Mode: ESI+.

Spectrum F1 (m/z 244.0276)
(86.059 2)
(86.095 1)
(95.049 2)
(106.061 1)
(111.082 1)
(117.057 1)
(118.065 2)
(119.049 10) [C8H7O+]
(120.051 1)
(121.029 4) [C7H5O2+]
(125.024 2)
(128.046 1)
(132.070 3)
(134.059 1)
(135.068 3)
(136.076 11) [C8H10NO+]
(137.078 1)
(146.060 18) [C9H8NO+]
(147.044 6) [C9H7O2+]
(148.049 2)
(149.047 18) [C8H7NO2+•]
(150.056 2)
(163.064 5)
(164.071 100) [C9H10NO2+]
(165.074 10)
(166.078 1)
C9H10NO5S+; most likely C9H9NO5S as [M+H]+. No structure assigned. Likely class: Organic sulfuric acids and derivatives. Confidence 0.98. Retention time: 0.7 min.

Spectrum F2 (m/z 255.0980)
(70.065 2)
(81.033 22) [C5H5O+]
(82.037 1)
(83.060 3)
(84.044 50) [C4H6NO+]
(85.048 3)
(98.060 6) [C5H8NO+]
(101.072 1)
(102.056 2)
(109.028 21) [C6H5O2+]
(121.028 65) [C7H5O2+]
(122.031 4)
(122.097 1)
(125.071 10) [C6H9N2O+]
(126.055 10) [C6H8NO2+]
(129.067 3)
(130.050 100) [C5H8NO3+]
(131.053 4)
(147.076 3)
(154.074 1)
(167.118 15) [C9H15N2O+]
(168.123 2)
(194.129 3)
(195.113 56)
(196.062 1)
(196.117 7)
(237.135 1)
The ion is C11H15N2O5+. Likely class: Carboxylic acids and derivatives. Confidence 1.00. Retention time: 0.7 min.

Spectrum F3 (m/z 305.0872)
(83.049 4) [C5H7O+]
(85.029 6) [C4H5O2+]
(95.014 9) [C5H3O2+]
(97.028 2)
(98.034 1)
(98.060 2)
(99.008 1)
(101.023 1)
(101.060 12) [C5H9O2+]
(107.048 2)
(111.043 3)
(113.024 6) [C5H5O3+]
(121.033 2)
(122.071 2)
(123.009 2)
(125.062 2)
(129.003 1)
(129.055 100) [C6H9O3+]
(130.059 4)
(131.036 1)
(131.057 1)
(137.099 1)
(141.018 24) [C6H5O4+]
(141.053 2)
(144.045 1)
(146.060 2)
(149.057 2)
(159.027 3)
(192.065 2)
C12H17O9+; most likely C12H16O9 as [M+H]+. No structure assigned. Confidence 0.94. Retention time: 0.7 min.
Possible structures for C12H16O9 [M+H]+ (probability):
  CC1=C(OC2OC(C(=O)O)C(O)C(O)C2O)C(=O)C(C)O1 (in silico) (0.16)
  none of these (0.84)

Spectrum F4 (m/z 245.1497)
(74.023 3)
(86.060 29) [C4H8NO+]
(86.097 20) [C5H12N+]
(87.102 2)
(91.054 3)
(106.067 7)
(112.112 3)
(114.066 5)
(117.069 3)
(118.067 4)
(120.046 2)
(126.021 3)
(130.034 4)
(132.044 6) [C8H6NO+]
(132.066 62) [C5H10NO3+]
(133.070 3)
(134.060 100) [C8H8NO+]
(135.064 2)
(138.090 3)
(219.093 6)
C11H21N2O4+; most likely C11H20N2O4 as [M+H]+. No structure assigned. Confidence 0.93. Retention time: 0.8 min.
Possible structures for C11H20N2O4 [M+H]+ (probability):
  isoleucyl-hydroxyproline, CCC(C)C(N)C(=O)N1CC(O)CC1C(=O)O (0.29)
  CC(C)CC(N)C(=O)N1CC(O)CC1C(=O)O (0.23)
  none of these (0.48)

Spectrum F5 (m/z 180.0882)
(71.061 4) [C3H7N2+]
(82.040 5) [C3H4N3+]
(93.009 1)
(94.042 1)
(107.035 4) [C4H3N4+]
(108.045 3)
(110.035 81) [C4H4N3O+]
(111.037 3)
(120.044 1)
(121.055 1)
(121.075 1)
(122.035 3)
(122.059 13) [C5H6N4+•]
(128.046 1)
(135.030 81) [C5H3N4O+]
(135.091 1)
(136.034 6)
(137.045 5)
(137.082 16) [C6H9N4+]
(138.033 2)
(138.084 1)
(144.046 1)
(147.054 12) [C6H5N5+•]
(148.037 3)
(153.041 16)
(154.044 1)
(162.077 11) [C7H8N5+]
(163.062 15) [C7H7N4O+]
(164.061 2)
(165.064 9) [C6H7N5O+•]
(166.049 1)
(168.028 4)
(178.073 3)
(180.088 100) [C7H10N5O+ precursor]
C7H10N5O+; most likely C7H9N5O as [M+H]+. No structure assigned. Confidence 1.00. Retention time: 0.8 min.
Possible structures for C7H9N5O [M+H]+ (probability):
  CN(C)c1nc2nc[nH]c2c(=O)[nH]1 (0.32)
  none of these (0.68)

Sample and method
Sample origin: Homo sapiens
Mass spectrometer: maXis
Sample: material: urine; method: C18 RP-UHPLC, positive, Bruker maXis Impact; clinical group: pregnant; treatment: before probiotic supplement
Study: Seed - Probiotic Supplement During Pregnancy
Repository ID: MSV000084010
